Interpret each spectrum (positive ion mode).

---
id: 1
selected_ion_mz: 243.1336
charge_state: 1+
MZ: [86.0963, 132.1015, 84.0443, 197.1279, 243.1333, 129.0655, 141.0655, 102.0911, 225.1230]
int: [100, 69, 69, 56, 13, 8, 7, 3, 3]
annotation: ["C5H12N+", "C6H14NO2+", "C4H6NO+", "C10H17N2O2+ (loss of CH2O2)", "C11H19N2O4+ precursor", "C5H9N2O2+", "C6H9N2O2+", null, null]
Result: Composition C11H19N2O4+; not identified further. (p = 1.00). RT = 109 s

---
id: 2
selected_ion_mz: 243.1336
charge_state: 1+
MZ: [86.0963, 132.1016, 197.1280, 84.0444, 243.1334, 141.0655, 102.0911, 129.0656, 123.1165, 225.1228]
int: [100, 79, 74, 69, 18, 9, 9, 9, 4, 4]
annotation: ["C5H12N+", "C6H14NO2+", "C10H17N2O2+ (loss of CH2O2)", "C4H6NO+", "C11H19N2O4+ precursor", "C6H9N2O2+", "C5H12NO+", "C5H9N2O2+", null, null]
Result: Composition C11H19N2O4+; not identified further. Likely class: Carboxylic acids and derivatives. (p = 1.00). RT = 114 s

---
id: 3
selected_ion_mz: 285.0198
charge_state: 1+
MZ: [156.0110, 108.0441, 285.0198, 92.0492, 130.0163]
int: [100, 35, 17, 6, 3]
annotation: ["C6H6NO2S+", "C6H6NO+", "C10H10ClN4O2S+ precursor", "C6H6N+", "C4H5ClN3+"]
Result: Sulfachloropyridazine, C10H9ClN4O2S, [M+H]+, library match (level 2). SMILES Nc1ccc(S(=O)(=O)Nc2ccc(Cl)nn2)cc1. RT = 134 s

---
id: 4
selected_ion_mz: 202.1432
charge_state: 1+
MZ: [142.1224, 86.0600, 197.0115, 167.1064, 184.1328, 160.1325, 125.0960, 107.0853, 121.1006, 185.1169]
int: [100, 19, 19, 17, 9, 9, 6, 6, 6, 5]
annotation: [null, null, null, "C10H15O2+ (loss of H2O + NH3)", "C10H18NO2+ (loss of H2O)", "C8H18NO2+ (loss of C2H2O)", "C8H13O+ (loss of C2H7NO2)", "C8H11+ (loss of C2H9NO3)", "C9H13+ (loss of CH7NO3)", "C10H17O3+ (loss of NH3)"]
Result: Composition C10H20NO3+; not identified further. (p = 1.00). RT = 142 s

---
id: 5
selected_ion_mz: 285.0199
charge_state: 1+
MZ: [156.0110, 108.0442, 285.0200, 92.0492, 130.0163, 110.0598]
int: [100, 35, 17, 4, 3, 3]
annotation: ["C6H6NO2S+", "C6H6NO+", "C10H10ClN4O2S+ precursor", "C6H6N+", "C4H5ClN3+", "C6H8NO+"]
Result: Neutral formula C10H9ClN4O2S ([M+H]+); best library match Sulfachloropyridazine, SMILES Nc1ccc(S(=O)(=O)Nc2ccc(Cl)nn2)cc1. RT = 147 s

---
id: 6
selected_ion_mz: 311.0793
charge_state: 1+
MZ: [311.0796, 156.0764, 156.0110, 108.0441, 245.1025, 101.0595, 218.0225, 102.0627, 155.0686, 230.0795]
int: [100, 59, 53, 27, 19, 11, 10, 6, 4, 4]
annotation: ["C12H15N4O4S+ precursor", "C6H10N3O2+", "C6H6NO2S+", "C6H6NO+", "C12H13N4O2+ (loss of H2O2S)", null, "C6H8N3O4S+ (loss of C6H7N)", null, null, null]
Result: Level 2: Sulfadimethoxine | C12H14N4O4S | [M+H]+ | COc1cc(NS(=O)(=O)c2ccc(N)cc2)nc(OC)n1. RT = 179 s

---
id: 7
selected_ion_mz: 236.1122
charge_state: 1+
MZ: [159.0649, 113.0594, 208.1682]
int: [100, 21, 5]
annotation: ["C7H11O4+ (loss of C2H7NO2)", "C6H9O2+", null]
Result: [M+NH4]+ of C9H14O6: triacetin, CC(=O)OCC(COC(C)=O)OC(C)=O. (p = 0.91). RT = 181 s.
Chance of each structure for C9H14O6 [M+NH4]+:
triacetin, CC(=O)OCC(COC(C)=O)OC(C)=O: 91%
not listed: 9%

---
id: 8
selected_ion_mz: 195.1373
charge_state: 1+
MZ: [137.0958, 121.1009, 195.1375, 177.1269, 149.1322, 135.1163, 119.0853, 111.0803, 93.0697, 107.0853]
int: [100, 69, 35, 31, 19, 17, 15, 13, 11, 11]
annotation: ["C9H13O+ (loss of C3H6O)", "C9H13+ (loss of C3H6O2)", "C12H19O2+ precursor", "C12H17O+ (loss of H2O)", "C11H17+ (loss of CH2O2)", "C10H15+ (loss of C2H4O2)", "C9H11+ (loss of C3H8O2)", "C7H11O+ (loss of C5H8O)", "C7H9+", "C8H11+ (loss of C4H8O2)"]
Result: Composition C12H19O2+; not identified further. (p = 1.00). RT = 188 s

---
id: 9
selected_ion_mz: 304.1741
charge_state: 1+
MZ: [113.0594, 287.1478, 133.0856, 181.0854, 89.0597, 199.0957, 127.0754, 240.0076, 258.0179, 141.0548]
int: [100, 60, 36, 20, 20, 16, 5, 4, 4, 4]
annotation: ["C6H9O2+", "C14H23O6+ (loss of NH3)", "C6H13O3+", null, "C4H9O2+", "C10H15O4+", "C7H11O2+", null, null, null]
Result: Best ion formula, uncertain: C14H26NO6+. (p = 0.62). RT = 199 s

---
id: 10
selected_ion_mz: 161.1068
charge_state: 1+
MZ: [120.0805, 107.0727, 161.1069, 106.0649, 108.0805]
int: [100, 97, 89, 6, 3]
annotation: ["C8H10N+ (loss of C2H3N)", "C7H9N+•", "C10H13N2+ precursor", "C7H8N+ (loss of C3H5N)", null]
Result: Composition C10H13N2+; not identified further. (p = 1.00). RT = 209 s

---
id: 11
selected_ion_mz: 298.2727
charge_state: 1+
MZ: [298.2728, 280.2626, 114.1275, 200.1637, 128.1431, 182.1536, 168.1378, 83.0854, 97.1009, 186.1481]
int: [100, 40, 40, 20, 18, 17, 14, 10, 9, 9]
annotation: ["C18H36NO2+ precursor", "C18H34NO+ (loss of H2O)", "C7H16N+", "C11H22NO2+ (loss of C7H14)", "C8H18N+", "C11H20NO+", "C10H18NO+", "C6H11+", "C7H13+", "C10H20NO2+"]
Result: Composition C18H36NO2+; not identified further. (p = 1.00). RT = 225 s

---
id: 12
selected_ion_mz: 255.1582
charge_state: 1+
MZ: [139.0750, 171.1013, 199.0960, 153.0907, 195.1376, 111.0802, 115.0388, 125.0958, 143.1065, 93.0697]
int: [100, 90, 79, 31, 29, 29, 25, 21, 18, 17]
annotation: ["C8H11O2+", "C9H15O3+ (loss of C5H8O)", "C10H15O4+ (loss of C4H8)", "C9H13O2+", "C12H19O2+ (loss of C2H4O2)", "C7H11O+", "C5H7O3+", "C8H13O+", "C8H15O2+", "C7H9+"]
Result: Composition C14H23O4+; not identified further. (p = 0.93). RT = 228 s

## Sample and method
Organism: Homo sapiens
Mass spectrometer: Q Exactive
Study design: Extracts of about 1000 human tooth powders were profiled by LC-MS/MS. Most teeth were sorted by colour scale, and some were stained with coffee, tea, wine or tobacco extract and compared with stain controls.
Extract: methanol-water (1:1)
Method: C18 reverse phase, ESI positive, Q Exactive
Clinical group: no disease reported
Material: tooth powder
Data set: phase2 1000 teeth
Accession: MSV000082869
